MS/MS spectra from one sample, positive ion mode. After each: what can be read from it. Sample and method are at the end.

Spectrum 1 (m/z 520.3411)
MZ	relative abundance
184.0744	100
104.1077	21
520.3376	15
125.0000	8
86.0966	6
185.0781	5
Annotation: lysophosphatidylcholine; LPC 18:2; C26H50NO7P; [M+H]+. Double-bond position and branching are not determined. Retention 6.2 min.
Annotated peaks: 86.0966 = C5H12N+; 104.1077 = C5H14NO+; 125.0000 = C2H6O4P+; 184.0744 = C5H15NO4P+; 520.3376 = C26H51NO7P+ precursor

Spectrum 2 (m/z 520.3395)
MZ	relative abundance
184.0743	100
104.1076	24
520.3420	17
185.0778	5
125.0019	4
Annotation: Level 3: LPC 18:2 | C26H50NO7P | [M+H]+. The chain is known only by its carbons and double bonds. Retention 6.2 min.
Annotated peaks: 104.1076 = C5H14NO+; 184.0743 = C5H15NO4P+; 520.3420 = C26H51NO7P+ precursor

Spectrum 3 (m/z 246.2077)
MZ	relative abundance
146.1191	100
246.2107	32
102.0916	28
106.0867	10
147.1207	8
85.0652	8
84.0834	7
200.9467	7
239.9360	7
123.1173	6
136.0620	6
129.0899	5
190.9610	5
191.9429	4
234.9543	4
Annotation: C13H28NO3+; most likely C13H27NO3 as [M+H]+. No structure assigned. Retention 0.4 min.
Annotated peaks: 85.0652 = C5H9O+; 102.0916 = C5H12NO+; 106.0867 = C4H12NO2+; 123.1173 = C9H15+; 146.1191 = C7H16NO2+
Possible structures for C13H27NO3 [M+H]+ (probability): CC1(C)CC(O)CC(C)(C)N1CCOCCO (in silico): 0.18; CC1(C)CC(OCCO)CC(C)(C)N1CCO: 0.05; CC(C)(O)CON1C(C)(C)CC(O)CC1(C)C: 0.03; not listed: 0.74

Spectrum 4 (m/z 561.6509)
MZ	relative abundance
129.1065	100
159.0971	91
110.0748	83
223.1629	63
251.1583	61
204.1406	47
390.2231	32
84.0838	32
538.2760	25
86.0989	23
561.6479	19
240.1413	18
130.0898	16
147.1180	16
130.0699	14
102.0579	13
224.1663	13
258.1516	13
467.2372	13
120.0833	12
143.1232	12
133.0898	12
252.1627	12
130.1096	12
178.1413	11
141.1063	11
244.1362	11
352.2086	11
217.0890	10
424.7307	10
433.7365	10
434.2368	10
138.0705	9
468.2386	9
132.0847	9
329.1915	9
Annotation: Unknown. Retention 3.3 min.

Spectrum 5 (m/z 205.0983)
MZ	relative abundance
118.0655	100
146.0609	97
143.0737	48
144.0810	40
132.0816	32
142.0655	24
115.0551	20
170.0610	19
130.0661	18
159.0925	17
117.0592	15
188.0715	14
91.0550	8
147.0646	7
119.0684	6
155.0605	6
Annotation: C11H12N2O2, seen as [M+H]+. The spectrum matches Tryptophan, NC(Cc1c[nH]c2ccccc12)C(=O)O (MSI level 2). Compound class: Organoheterocyclic compounds / Indoles and derivatives. Retention 0.9 min.
Annotated peaks: 91.0550 = C7H7+; 115.0551 = C9H7+ (loss of C2H6N2O2); 118.0655 = C8H8N+ (loss of C3H5NO2); 130.0661 = C9H8N+ indolylmethyl (quinolinium); 132.0816 = C9H10N+ (loss of C2H3NO2); 142.0655 = C10H8N+ (loss of CH5NO2); 144.0810 = C10H10N+ (loss of CH3NO2); 146.0609 = C9H8NO+ (loss of C2H5NO); 159.0925 = C10H11N2+ tryptophan immonium; 170.0610 = C11H8NO+ (loss of H2O + NH3); 188.0715 = C11H10NO2+ (loss of NH3)

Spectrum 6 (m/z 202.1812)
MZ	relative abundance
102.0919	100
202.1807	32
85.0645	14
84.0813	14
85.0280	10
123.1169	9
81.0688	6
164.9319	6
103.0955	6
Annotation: C11H23NO2, seen as [M+H]+. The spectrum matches 4-Hydroxy-1-(2-hydroxyethyl)-2,2,6,6-tetramethylpiperidine, CC1(C)CC(O)CC(C)(C)N1CCO (MSI level 2). Retention 0.3 min.
Annotated peaks: 81.0688 = C6H9+; 84.0813 = C5H10N+ tetrahydropyridinium (piperidine type); 85.0645 = C5H9O+; 102.0919 = C5H12NO+; 123.1169 = C9H15+ (loss of C2H9NO2); 202.1807 = C11H24NO2+ precursor

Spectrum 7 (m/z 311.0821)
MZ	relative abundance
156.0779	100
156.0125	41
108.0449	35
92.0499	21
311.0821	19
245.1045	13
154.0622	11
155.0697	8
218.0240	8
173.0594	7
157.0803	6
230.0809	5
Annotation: The ion is C12H15N4O4S+. Likely class: Benzene and substituted derivatives. Retention 3.8 min.
Annotated peaks: 92.0499 = C6H6N+; 108.0449 = C6H6NO+; 154.0622 = C6H8N3O2+; 156.0125 = C6H6NO2S+; 156.0779 = C6H10N3O2+; 218.0240 = C6H8N3O4S+ (loss of C6H7N); 245.1045 = C12H13N4O2+ (loss of H2O2S); 311.0821 = C12H15N4O4S+ precursor

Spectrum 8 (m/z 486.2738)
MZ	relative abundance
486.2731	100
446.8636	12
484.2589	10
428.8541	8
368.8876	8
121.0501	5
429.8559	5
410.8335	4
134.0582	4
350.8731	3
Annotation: No confident match or formula. Retention 4.7 min.

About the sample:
Source: Mus musculus
MS platform: impact
Preparation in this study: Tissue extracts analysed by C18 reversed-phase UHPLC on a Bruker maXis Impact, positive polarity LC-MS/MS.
Material: cervix
Method: C18 RP-UHPLC positive maXis Impact
Treatment: Trichomonas colonization
Keywords: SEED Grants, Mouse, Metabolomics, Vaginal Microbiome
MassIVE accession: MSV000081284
